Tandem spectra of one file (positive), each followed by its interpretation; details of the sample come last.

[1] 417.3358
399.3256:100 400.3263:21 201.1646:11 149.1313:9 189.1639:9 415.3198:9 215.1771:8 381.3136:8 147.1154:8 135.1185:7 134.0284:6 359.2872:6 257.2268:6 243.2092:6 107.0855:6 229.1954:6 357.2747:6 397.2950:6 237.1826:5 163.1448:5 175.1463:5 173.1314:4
The ion is C27H45O3+. (p = 0.99). Eluted at 466 s.

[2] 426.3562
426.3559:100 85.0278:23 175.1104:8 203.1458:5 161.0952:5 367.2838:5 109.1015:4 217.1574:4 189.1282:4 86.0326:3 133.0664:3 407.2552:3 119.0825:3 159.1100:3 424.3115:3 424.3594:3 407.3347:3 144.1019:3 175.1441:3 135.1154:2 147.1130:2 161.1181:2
Peaks explained: 175.1104 C12H15O+, 161.0952 C11H13O+, 85.0278 C4H5O2+. [M+H]+ of CAR 18:1, C25H47NO4 (rule-based lipid annotation). Double-bond position and branching are not determined. Eluted at 476 s.

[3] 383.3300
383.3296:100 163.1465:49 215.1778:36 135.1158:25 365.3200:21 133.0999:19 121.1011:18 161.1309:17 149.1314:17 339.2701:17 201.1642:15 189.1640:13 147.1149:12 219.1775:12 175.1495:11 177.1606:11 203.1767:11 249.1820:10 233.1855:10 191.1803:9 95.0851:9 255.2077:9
Main product ions: 215.1778 C16H23+, 163.1465 C12H19+. The ion is C27H43O+. (p = 1.00). Eluted at 497 s.

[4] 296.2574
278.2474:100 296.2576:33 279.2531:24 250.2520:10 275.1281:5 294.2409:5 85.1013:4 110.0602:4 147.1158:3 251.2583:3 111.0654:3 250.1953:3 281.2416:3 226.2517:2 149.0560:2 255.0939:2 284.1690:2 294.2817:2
Fragments: 278.2474 C18H32NO+, 250.2520 C17H32N+, 85.1013 C6H13+. Ion C18H34NO2+, likely [M+H]+ of C18H33NO2; structure open. (p = 0.79). Eluted at 469 s.

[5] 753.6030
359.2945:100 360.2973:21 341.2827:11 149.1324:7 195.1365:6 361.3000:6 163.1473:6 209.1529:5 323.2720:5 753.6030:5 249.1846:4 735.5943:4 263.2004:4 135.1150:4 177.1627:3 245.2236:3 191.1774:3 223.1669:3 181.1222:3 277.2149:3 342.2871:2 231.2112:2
Main product ions: 359.2945 C24H39O2+, 341.2827 C24H37O+. The ion is C48H81O6+. (p = 1.00). Eluted at 467 s.

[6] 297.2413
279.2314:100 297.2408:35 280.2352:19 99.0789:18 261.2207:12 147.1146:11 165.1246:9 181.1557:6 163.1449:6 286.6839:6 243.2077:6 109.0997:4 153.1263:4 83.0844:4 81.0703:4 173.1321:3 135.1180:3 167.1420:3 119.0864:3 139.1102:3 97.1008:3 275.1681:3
Fragment formulas: 279.2314 C18H31O2+, 261.2207 C18H29O+, 99.0789 C6H11O+. Ion C18H33O3+, likely [M+H]+ of C18H32O3; structure open. (p = 0.93). Eluted at 478 s.

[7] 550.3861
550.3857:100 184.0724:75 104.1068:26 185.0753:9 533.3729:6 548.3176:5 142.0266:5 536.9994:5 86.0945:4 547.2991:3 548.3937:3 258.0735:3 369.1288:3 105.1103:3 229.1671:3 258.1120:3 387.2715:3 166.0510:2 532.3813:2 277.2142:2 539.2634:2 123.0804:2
Fragments: 184.0724 C5H15NO4P+, 142.0266 C2H9NO4P+, 104.1068 C5H14NO+. Lipid: LPC 20:1 (C28H56NO7P, [M+H]+). Double-bond position and branching are not determined. Eluted at 505 s.

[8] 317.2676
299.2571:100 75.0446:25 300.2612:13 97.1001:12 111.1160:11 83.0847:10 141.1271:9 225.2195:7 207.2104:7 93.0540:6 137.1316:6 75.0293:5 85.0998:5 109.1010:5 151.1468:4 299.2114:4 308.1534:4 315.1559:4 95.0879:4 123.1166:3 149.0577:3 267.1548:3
Fragment formulas: 299.2571 C18H35O3+, 75.0446 C3H7O2+. Ion C18H37O4+, likely [M+H]+ of C18H36O4; structure open. (p = 0.98). Eluted at 508 s.

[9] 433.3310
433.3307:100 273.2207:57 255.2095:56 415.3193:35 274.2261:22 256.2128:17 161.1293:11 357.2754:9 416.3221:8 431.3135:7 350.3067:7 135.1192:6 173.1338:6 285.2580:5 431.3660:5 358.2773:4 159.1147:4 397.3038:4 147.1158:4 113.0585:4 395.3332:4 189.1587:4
Main product ions: 415.3193 C27H43O3+, 357.2754 C24H37O2+, 273.2207 C19H29O+, 255.2095 C19H27+. Ion C27H45O4+, likely [M+H]+ of C27H44O4; structure open. (p = 0.95). Eluted at 474 s.

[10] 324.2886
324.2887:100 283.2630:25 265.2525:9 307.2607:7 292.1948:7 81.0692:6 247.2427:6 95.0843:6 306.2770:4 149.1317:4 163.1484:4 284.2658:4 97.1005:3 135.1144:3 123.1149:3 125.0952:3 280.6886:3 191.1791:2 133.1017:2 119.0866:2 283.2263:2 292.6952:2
The ion is C20H38NO2+. (p = 0.99). Eluted at 491 s.

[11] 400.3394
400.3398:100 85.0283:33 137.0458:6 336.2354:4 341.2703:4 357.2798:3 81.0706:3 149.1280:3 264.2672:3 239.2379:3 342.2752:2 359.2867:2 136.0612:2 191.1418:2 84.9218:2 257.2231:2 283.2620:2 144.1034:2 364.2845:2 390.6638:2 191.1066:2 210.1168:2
The ion is C23H46NO4+. Likely class: Fatty Acyls. (p = 0.98). Eluted at 461 s.

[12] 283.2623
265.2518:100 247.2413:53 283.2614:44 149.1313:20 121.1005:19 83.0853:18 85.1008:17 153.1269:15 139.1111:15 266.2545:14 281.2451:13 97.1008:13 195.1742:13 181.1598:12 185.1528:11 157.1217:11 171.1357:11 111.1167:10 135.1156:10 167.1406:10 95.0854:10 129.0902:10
Fragment formulas: 265.2518 C18H33O+, 247.2413 C18H31+. The ion is C18H35O2+. (p = 1.00). Eluted at 489 s.

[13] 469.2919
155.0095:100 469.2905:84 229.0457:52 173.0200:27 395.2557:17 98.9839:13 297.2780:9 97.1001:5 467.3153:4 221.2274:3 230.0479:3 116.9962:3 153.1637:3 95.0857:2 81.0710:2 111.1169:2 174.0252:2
Fragment formulas: 229.0457 C6H14O7P+, 173.0200 C3H10O6P+, 155.0095 C3H8O5P+. Lipid LPG O-16:1 (C22H45O8P, [M+H]+); chains and positions are not fixed. (p = 0.93). Eluted at 476 s.

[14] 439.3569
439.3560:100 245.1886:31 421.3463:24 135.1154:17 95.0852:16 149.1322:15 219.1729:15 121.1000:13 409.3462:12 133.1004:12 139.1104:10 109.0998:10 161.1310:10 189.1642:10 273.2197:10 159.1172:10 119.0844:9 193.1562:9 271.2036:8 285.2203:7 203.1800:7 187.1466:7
Peaks explained: 421.3463 C30H45O+, 245.1886 C17H25O+, 219.1729 C15H23O+, 149.1322 C11H17+, 135.1154 C10H15+, 95.0852 C7H11+. The ion is C30H47O2+. (p = 1.00). Eluted at 510 s.

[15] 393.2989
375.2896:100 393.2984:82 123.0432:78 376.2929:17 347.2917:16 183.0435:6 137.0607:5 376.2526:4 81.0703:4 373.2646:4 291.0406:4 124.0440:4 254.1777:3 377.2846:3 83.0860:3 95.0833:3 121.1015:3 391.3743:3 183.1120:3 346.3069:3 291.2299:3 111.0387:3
Peaks explained: 375.2896 C24H39O3+, 347.2917 C23H39O2+, 123.0432 C7H7O2+. Ion C24H41O4+, likely [M+H]+ of C24H40O4; structure open. (p = 0.93). Eluted at 513 s.

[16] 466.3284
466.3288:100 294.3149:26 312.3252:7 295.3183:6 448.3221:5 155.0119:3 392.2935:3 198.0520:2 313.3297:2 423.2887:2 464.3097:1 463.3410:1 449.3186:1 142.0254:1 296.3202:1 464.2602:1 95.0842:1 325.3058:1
Fragment formulas: 312.3252 C20H42NO+, 294.3149 C20H40N+, 198.0520 C5H13NO5P+. Ion C23H49NO6P+, likely [M+H]+ of C23H48NO6P; structure open. Likely class: Glycerophospholipids. (p = 0.97). Eluted at 504 s.
Candidates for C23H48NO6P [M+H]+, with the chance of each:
  CCCCCCCCC=CCCCCCCCCNCCOP(=O)(O)OCC(O)CO (in silico) 9%
  other 91%

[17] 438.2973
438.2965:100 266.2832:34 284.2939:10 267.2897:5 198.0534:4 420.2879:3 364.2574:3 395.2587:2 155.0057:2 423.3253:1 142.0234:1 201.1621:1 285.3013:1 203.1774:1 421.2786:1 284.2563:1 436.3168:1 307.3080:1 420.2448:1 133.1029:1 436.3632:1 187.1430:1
Main product ions: 284.2939 C18H38NO+, 266.2832 C18H36N+. [M+H]+ of C21H44NO6P. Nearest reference: LPE O-16:1; the fit is partial. The chain is known only by its carbons and double bonds. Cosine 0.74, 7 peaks. Eluted at 450 s.

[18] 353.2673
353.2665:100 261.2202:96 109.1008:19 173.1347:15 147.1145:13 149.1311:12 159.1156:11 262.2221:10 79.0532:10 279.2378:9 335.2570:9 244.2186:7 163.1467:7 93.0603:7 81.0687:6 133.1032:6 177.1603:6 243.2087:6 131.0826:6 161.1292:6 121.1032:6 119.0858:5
Main product ions: 261.2202 C18H29O+, 149.1311 C11H17+, 109.1008 C8H13+. The ion is C21H37O4+. (p = 0.99). Eluted at 497 s.

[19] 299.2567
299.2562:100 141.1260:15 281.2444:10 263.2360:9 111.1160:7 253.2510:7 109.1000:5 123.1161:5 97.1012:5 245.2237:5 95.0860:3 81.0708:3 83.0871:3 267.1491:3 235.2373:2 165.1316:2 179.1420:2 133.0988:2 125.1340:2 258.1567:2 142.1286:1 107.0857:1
Peaks explained: 281.2444 C18H33O2+, 141.1260 C9H17O+. The ion is C18H35O3+. (p = 1.00). Eluted at 508 s.

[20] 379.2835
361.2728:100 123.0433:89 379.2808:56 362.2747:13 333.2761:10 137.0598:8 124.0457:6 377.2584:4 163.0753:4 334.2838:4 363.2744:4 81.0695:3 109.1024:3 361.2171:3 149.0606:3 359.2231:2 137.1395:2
Fragments: 361.2728 C23H37O3+, 333.2761 C22H37O2+, 163.0753 C10H11O2+, 137.0598 C8H9O2+, 123.0433 C7H7O2+. The ion is C23H39O4+. (p = 1.00). Eluted at 487 s.

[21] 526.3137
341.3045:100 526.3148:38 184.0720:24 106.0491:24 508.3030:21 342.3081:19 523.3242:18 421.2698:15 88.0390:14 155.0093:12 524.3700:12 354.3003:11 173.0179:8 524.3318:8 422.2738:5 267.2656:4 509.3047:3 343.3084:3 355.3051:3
Peaks explained: 341.3045 C21H41O3+, 184.0720 C5H15NO4P+, 106.0491 C3H8NO3+. Lipid LPS 18:0 (C24H48NO9P, [M+H]+); chains and positions are not fixed. (p = 0.95). Eluted at 485 s.

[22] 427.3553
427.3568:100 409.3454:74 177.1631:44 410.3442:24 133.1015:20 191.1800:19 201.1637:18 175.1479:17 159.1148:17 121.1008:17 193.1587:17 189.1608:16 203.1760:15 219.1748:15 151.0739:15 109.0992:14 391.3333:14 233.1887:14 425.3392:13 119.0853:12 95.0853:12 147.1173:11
Peaks explained: 409.3454 C29H45O+, 201.1637 C15H21+, 177.1631 C13H21+, 133.1015 C10H13+. The ion is C29H47O2+. (p = 1.00). Eluted at 486 s.

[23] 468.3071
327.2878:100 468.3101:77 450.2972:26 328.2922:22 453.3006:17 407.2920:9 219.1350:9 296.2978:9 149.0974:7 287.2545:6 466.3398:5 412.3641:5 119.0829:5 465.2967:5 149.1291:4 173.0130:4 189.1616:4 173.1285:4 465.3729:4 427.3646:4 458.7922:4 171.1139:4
Assigned ions: 450.2972 C22H45NO6P+, 407.2920 C21H44O5P+, 327.2878 C20H39O3+, 287.2545 C17H35O3+, 189.1616 C14H21+. Fragments are those of a lysophosphatidylethanolamine. Mass fits LPE 17:0, C22H46NO7P, as [M+H]+. Branching and the place of the chain on the backbone are not determined. Eluted at 449 s.

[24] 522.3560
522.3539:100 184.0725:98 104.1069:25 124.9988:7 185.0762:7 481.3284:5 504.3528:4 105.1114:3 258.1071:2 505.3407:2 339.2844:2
Fragments: 184.0725 C5H15NO4P+, 124.9988 C2H6O4P+, 104.1069 C5H14NO+. Level 3: LPC 18:1 | C26H52NO7P | [M+H]+. Eluted at 449 s.

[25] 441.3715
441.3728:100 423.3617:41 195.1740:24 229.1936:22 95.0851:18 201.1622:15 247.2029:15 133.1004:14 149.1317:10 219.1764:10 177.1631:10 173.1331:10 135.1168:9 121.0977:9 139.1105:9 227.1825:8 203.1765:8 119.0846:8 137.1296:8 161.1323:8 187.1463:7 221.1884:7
Peaks explained: 423.3617 C30H47O+, 229.1936 C17H25+, 195.1740 C13H23O+. The ion is C30H49O2+. Likely class: Prenol lipids. (p = 1.00). Eluted at 485 s.

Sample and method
Sample origin: Mus musculus
MS platform: Bruker impact HD (Q-TOF)
Study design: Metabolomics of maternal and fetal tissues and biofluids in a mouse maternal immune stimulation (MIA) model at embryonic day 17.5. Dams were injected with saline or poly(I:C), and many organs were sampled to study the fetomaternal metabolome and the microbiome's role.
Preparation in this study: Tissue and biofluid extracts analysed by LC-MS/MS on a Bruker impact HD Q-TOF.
Sample: material: feces; time: embryonic day 17.5; treatment: poly(I:C) (maternal immune stimulation)
Project: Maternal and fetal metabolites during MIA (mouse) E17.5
Keywords: Microbiome, pregnancy, fetomaternal
